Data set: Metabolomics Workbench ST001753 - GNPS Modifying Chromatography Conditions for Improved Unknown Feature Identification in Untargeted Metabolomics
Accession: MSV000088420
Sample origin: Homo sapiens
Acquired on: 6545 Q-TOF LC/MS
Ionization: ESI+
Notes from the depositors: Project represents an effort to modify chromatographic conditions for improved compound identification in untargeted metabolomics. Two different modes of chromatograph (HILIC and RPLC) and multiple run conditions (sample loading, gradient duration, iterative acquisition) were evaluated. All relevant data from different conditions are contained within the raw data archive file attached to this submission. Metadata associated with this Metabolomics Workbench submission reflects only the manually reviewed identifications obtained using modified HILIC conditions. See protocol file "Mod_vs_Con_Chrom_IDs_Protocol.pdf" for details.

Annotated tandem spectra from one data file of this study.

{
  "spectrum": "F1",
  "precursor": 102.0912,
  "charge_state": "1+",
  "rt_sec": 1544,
  "ions": [[58.0655,1000,"C3H8N+ dimethyliminium"],[59.0735,992],[102.0910,154,"C5H12NO+ precursor"]]
}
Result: Best structure, with high confidence: Glycine betaine aldehyde, C[N+](C)(C)CC=O (C5H12NO, [M]+). Estimated probability 0.94.
Chance of each structure for C5H12NO [M]+: Glycine betaine aldehyde, C[N+](C)(C)CC=O (94%) | other (6%)

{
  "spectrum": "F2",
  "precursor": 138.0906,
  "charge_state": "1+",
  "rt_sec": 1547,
  "ions": [[41.0386,23,"C3H5+ (C5H7NO lost)"],[43.0180,88,"C2H3O+ (C6H9N lost)"],[79.0524,16],[81.0572,25],[92.0507,34,"C6H6N+ (C2H6O lost)"],[93.0553,39],[93.0687,82,"C7H9+ (CH3NO lost)"],[94.0640,46,"C6H8N+ (C2H4O lost)"],[95.0728,105],[96.0787,31],[106.0641,84,"C7H8N+ (CH4O lost)"],[109.0876,44],[110.0951,92,"C7H12N+ (CO lost)"],[120.0790,52],[121.0874,333],[138.0911,1000,"C8H12NO+ precursor"]]
}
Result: C8H12NO+; most likely C8H11NO as [M+H]+. No structure assigned. Estimated probability 0.72.
Chance of each structure: 2,4,6-Trimethylpyridine 1-oxide, Cc1cc(C)[n+]([O-])c(C)c1 as [M+H]+ (25%) | 1-hydroxy-2,4,5-trimethylpyridin-1-ium, Cc1cc(C)[n+](O)cc1C as [M]+ (13%) | 1-hydroxy-2,3,6-trimethylpyridin-1-ium, Cc1ccc(C)[n+](O)c1C as [M]+ (9%) | 1-hydroxy-2,3,4-trimethylpyridin-1-ium, Cc1cc[n+](O)c(C)c1C as [M]+ (7%) | 2,3,5-trimethyl-1-oxidopyridin-1-ium, Cc1cc(C)c(C)[n+]([O-])c1 as [M+H]+ (4%) | other (42%)

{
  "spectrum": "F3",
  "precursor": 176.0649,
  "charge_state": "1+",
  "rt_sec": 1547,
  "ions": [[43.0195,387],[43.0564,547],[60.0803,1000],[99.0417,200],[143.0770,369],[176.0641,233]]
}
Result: Unknown.

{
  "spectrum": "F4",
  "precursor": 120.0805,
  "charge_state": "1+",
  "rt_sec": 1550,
  "ions": [[42.0344,67,"C2H4N+ (C6H6 lost)"],[77.0384,564,"C6H5+ (C2H5N lost)"],[91.0540,247,"C7H7+ (CH3N lost)"],[93.0697,101,"C7H9+ (HCN lost)"],[94.0404,31],[103.0540,1000,"C8H7+ (NH3 lost)"],[120.0807,335,"C8H10N+ precursor"]]
}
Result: Composition C8H10N+; not identified further. Estimated probability 1.00.

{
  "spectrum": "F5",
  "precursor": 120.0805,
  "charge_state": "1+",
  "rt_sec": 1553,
  "ions": [[77.0385,341,"C6H5+ (C2H5N lost)"],[91.0542,108,"C7H7+ (CH3N lost)"],[93.0696,88,"C7H9+ (HCN lost)"],[103.0541,1000,"C8H7+ (NH3 lost)"],[120.0807,322,"C8H10N+ precursor"]]
}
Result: Composition C8H10N+; not identified further. Estimated probability 1.00.

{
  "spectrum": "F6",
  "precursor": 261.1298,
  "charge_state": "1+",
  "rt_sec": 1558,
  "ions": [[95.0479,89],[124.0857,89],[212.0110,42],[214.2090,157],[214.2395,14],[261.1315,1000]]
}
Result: Unassigned.

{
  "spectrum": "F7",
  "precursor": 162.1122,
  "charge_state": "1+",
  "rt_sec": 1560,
  "ions": [[41.0392,51,"C3H5+"],[43.0186,604,"C2H3O+"],[57.0340,148,"C3H5O+"],[59.0731,38],[60.0815,969,"C3H10N+"],[85.0287,688,"C4H5O2+ (C3H11NO lost)"],[102.0914,450,"C5H12NO+ (C2H4O2 lost)"],[103.0393,1000,"C4H7O3+ (C3H9N lost)"],[162.1120,518,"C7H16NO3+ precursor"]]
}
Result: Composition C7H16NO3+; not identified further. Estimated probability 1.00.

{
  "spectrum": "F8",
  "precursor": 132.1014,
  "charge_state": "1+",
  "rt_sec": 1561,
  "ions": [[41.0388,236,"C3H5+ (C3H9NO2 lost)"],[43.0544,201,"C3H7+ (C3H7NO2 lost)"],[44.0496,758,"C2H6N+ (C4H8O2 lost)"],[55.0568,64],[57.0572,99],[62.9296,39],[69.0702,178,"C5H9+ (CH5NO2 lost)"],[77.0377,62],[86.0959,1000,"C5H12N+ (CH2O2 lost)"],[115.0534,41],[117.0566,226]]
}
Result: Tentative: Leucine (C6H13NO2, [M+H]+), CC(C)CC(N)C(=O)O, or a close isomer. Could also be Isoleucine (CCC(C)C(N)C(=O)O).

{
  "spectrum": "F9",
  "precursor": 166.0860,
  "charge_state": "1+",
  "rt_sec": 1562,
  "ions": [[91.0546,57,"C7H7+ (C2H5NO2 lost)"],[93.0694,107,"C7H9+ (C2H3NO2 lost)"],[103.0551,141,"C8H7+ (CH5NO2 lost)"],[107.0493,69,"C7H7O+ (C2H5NO lost)"],[120.0805,1000,"C8H10N+ (CH2O2 lost)"]]
}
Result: [M+H]+, C9H11NO2, NC(Cc1ccccc1)C(=O)O, Phenylalanine [level 2]

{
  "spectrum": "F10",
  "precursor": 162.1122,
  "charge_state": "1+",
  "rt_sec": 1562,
  "ions": [[41.0392,44,"C3H5+"],[43.0185,614,"C2H3O+"],[57.0338,148,"C3H5O+"],[59.0733,30],[60.0814,927,"C3H10N+"],[85.0287,688,"C4H5O2+ (C3H11NO lost)"],[102.0914,451,"C5H12NO+ (C2H4O2 lost)"],[103.0393,1000,"C4H7O3+ (C3H9N lost)"],[162.1122,499,"C7H16NO3+ precursor"]]
}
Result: Composition C7H16NO3+; not identified further. Estimated probability 1.00.

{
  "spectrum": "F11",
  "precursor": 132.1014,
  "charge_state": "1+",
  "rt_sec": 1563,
  "ions": [[41.0397,175,"C3H5+ (C3H9NO2 lost)"],[43.0550,466,"C3H7+ (C3H7NO2 lost)"],[44.0499,541,"C2H6N+ (C4H8O2 lost)"],[57.0554,49],[69.0695,325,"C5H9+ (CH5NO2 lost)"],[77.0392,76],[86.0966,1000,"C5H12N+ (CH2O2 lost)"],[104.0585,61],[115.0524,52],[117.0569,106],[130.0624,38]]
}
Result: [M+H]+ of C6H13NO2. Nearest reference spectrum Leucine, CC(C)CC(N)C(=O)O; the fit is partial, so an isomer is as likely. Ambiguous: Norleucine (CCCCC(N)C(=O)O) fits too.

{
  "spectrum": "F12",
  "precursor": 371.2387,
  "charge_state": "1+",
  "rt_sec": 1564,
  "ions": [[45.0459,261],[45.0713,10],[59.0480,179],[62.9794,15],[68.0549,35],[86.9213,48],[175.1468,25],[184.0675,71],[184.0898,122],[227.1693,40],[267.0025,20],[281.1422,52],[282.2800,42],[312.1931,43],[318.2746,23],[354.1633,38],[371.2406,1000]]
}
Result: Unassigned.

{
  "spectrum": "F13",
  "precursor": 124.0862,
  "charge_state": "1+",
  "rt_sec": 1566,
  "ions": [[42.0340,464,"C2H4N+ (C4H6N2 lost)"],[43.0178,39],[43.0421,36],[66.0328,67,"C4H4N+ (C2H6N2 lost)"],[70.0662,69,"C4H8N+ (C2H2N2 lost)"],[81.0515,31],[82.0710,61],[83.0603,309,"C4H7N2+ (C2H3N lost)"],[107.0595,158,"C6H7N2+ (NH3 lost)"],[124.0865,1000,"C6H10N3+ precursor"]]
}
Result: Composition C6H10N3+; not identified further. Estimated probability 1.00.

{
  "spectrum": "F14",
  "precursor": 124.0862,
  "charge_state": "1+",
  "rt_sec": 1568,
  "ions": [[42.0341,1000,"C2H4N+ (C4H6N2 lost)"],[58.0654,45,"C3H8N+ (C3H2N2 lost)"],[66.0335,33],[78.0343,45,"C5H4N+ (CH6N2 lost)"],[83.0611,342,"C4H7N2+ (C2H3N lost)"],[107.0605,101,"C6H7N2+ (NH3 lost)"],[124.0864,794,"C6H10N3+ precursor"]]
}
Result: Composition C6H10N3+; not identified further. Estimated probability 1.00.

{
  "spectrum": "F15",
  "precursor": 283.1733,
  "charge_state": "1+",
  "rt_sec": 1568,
  "ions": [[45.0341,1000,"C2H5O+"],[73.0647,117,"C4H9O+"],[89.0593,345,"C4H9O2+ from *CCOCCO"],[96.0516,37],[113.0589,52,"C6H9O2+"],[133.0836,47],[150.0758,105],[151.0780,99],[187.0575,56],[239.1914,119]]
}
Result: Best structure, with high confidence: Hexaethylene glycol, OCCOCCOCCOCCOCCOCCO (C12H26O7, [M+H]+). Estimated probability 0.91.
Chance of each structure for C12H26O7 [M+H]+: Hexaethylene glycol, OCCOCCOCCOCCOCCOCCO (91%) | other (9%)

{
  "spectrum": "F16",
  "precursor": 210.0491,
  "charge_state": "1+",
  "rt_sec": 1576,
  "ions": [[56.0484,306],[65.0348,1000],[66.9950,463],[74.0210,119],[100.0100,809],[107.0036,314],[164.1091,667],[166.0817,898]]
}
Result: No confident match or formula.

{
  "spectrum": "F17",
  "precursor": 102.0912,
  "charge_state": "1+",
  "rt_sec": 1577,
  "ions": [[58.0655,1000,"C3H8N+ (C2H4O lost)"],[59.0733,824],[102.0910,215,"C5H12NO+ precursor"]]
}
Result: Composition C5H12NO+; not identified further. Estimated probability 0.97.

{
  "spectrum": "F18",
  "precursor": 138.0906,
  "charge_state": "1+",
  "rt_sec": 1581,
  "ions": [[43.0187,176,"C2H3O+ (C6H9N lost)"],[56.0577,29],[67.0553,107,"C5H7+ (C3H5NO lost)"],[77.0617,20],[93.0708,57,"C7H9+ (CH3NO lost)"],[94.0654,75,"C6H8N+ (C2H4O lost)"],[95.0727,208],[110.0974,124,"C7H12N+ (CO lost)"],[121.0890,488],[123.0674,139],[138.0905,1000,"C8H12NO+ precursor"]]
}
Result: Composition C8H12NO+; not identified further. Estimated probability 1.00.
Chance of each structure for C8H12NO [M]+: 1-hydroxy-2,3,6-trimethylpyridin-1-ium, Cc1ccc(C)[n+](O)c1C (8%) | 1-hydroxy-3,4,5-trimethylpyridin-1-ium, Cc1c[n+](O)cc(C)c1C (7%) | 1-hydroxy-2,4,5-trimethylpyridin-1-ium, Cc1cc(C)[n+](O)cc1C (6%) | 1-hydroxy-2,4,6-trimethylpyridin-1-ium, Cc1cc(C)[n+](O)c(C)c1 (6%) | 1-hydroxy-2,3,4-trimethylpyridin-1-ium, Cc1cc[n+](O)c(C)c1C (5%) | other (68%)

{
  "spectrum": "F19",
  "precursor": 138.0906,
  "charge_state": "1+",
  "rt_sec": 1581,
  "ions": [[41.0398,44,"C3H5+ (C5H7NO lost)"],[42.0339,140,"C2H4N+ (C6H8O lost)"],[55.0540,69,"C4H7+ (C4H5NO lost)"],[56.0494,62,"C3H6N+ (C5H6O lost)"],[67.0535,80,"C5H7+ (C3H5NO lost)"],[68.0493,105,"C4H6N+ (C4H6O lost)"],[69.0714,53,"C5H9+ (C3H3NO lost)"],[80.0489,105,"C5H6N+ (C3H6O lost)"],[95.0720,56],[96.0782,63],[110.0947,36,"C7H12N+ (CO lost)"],[120.0787,23],[121.0887,545],[138.0911,1000,"C8H12NO+ precursor"]]
}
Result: Composition C8H12NO+; not identified further. Class: Pyridines and derivatives. Estimated probability 1.00.
Chance of each structure for C8H12NO [M]+: 1-hydroxy-2,4,6-trimethylpyridin-1-ium, Cc1cc(C)[n+](O)c(C)c1 (15%) | 1-hydroxy-2,3,4-trimethylpyridin-1-ium, Cc1cc[n+](O)c(C)c1C (10%) | 1-hydroxy-2,4,5-trimethylpyridin-1-ium, Cc1cc(C)[n+](O)cc1C (10%) | 1-hydroxy-2,3,6-trimethylpyridin-1-ium, Cc1ccc(C)[n+](O)c1C (8%) | other (57%)

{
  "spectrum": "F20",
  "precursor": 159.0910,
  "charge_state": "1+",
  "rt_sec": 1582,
  "ions": [[115.0547,362,"C9H7+ (CH4N2 lost)"],[117.0567,364],[130.0650,59,"C9H8N+ (CH3N lost)"],[132.0803,1000,"C9H10N+ (HCN lost)"],[132.9588,36],[142.0652,559,"C10H8N+ (NH3 lost)"],[159.0900,458,"C10H11N2+ precursor"]]
}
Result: C10H11N2+; most likely C10H10N2 as [M+H]+. No structure assigned. Estimated probability 0.80.
Chance of each structure for C10H10N2 [M+H]+: 1,2,3,4-tetrahydropyrrolo[2,3-b]indole, c1ccc2c3c([nH]c2c1)NCC3 (15%) | other (85%)

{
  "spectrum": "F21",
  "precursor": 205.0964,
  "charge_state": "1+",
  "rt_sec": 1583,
  "ions": [[43.0180,115],[85.0272,84],[118.0643,410,"C8H8N+ from *c1c[nH]c2ccccc12"],[123.1344,31],[127.0523,38],[132.0798,134,"C9H10N+ from *Cc1c[nH]c2ccccc12"],[144.0812,333,"C10H10N+ (CH3NO2 lost)"],[146.0603,1000,"C9H8NO+ (C2H5NO lost)"],[159.0881,92],[170.0575,52],[188.0669,127]]
}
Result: [M+H]+ of Tryptophan (C11H12N2O2); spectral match. c1(CC(N)C(=O)O)c[nH]c2ccccc12

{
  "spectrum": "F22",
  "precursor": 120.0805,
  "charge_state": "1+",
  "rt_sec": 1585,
  "ions": [[42.0343,47,"C2H4N+ (C6H6 lost)"],[77.0388,434,"C6H5+ (C2H5N lost)"],[91.0540,226,"C7H7+ (CH3N lost)"],[93.0696,106,"C7H9+ (HCN lost)"],[103.0543,1000,"C8H7+ (NH3 lost)"],[120.0806,277,"C8H10N+ precursor"]]
}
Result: Composition C8H10N+; not identified further. Estimated probability 1.00.
